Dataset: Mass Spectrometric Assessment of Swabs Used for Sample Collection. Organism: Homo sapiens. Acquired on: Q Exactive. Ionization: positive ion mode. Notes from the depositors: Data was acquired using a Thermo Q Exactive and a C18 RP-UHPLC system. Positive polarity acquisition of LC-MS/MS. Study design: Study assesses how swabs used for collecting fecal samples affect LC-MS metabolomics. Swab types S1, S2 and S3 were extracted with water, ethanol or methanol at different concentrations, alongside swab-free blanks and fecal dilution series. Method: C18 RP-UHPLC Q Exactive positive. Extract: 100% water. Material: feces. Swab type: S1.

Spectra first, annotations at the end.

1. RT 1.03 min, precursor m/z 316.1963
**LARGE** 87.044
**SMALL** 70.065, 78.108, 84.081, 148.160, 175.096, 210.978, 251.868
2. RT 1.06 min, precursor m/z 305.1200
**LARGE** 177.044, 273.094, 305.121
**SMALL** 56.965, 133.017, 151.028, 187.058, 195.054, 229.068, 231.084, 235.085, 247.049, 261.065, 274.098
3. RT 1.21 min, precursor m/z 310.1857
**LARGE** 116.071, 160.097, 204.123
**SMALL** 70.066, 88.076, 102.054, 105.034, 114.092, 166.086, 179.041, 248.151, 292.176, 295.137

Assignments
1 (316.1963): The ion is C12H30NO8+. This ion alone may not settle the call. Confidence 0.94.
Fragment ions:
- 70.065 C4H8N+
- 84.081 C5H10N+
- 87.044 C4H7O2+
2 (305.1200): No confident match or formula.
3 (310.1857): C13H28NO7+; most likely C13H27NO7 as [M+H]+. No structure assigned. Confidence 0.96.
Possible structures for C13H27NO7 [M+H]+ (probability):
- O=CN(CCOCCOCCO)CCOCCOCCO (in silico): 0.16
- CNC(=O)COCCOCCOCCOCCOCCO: 0.05
- not listed: 0.79
Fragment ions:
- 70.066 C4H8N+
- 88.076 C4H10NO+
- 102.054 C4H8NO2+
- 105.034 C7H5O+
- 114.092 C6H12NO+
- 116.071 C5H10NO2+
- 160.097 C7H14NO3+
- 166.086 C9H12NO2+
- 204.123 C9H18NO4+
- 292.176 C13H26NO6+ (H2O lost)
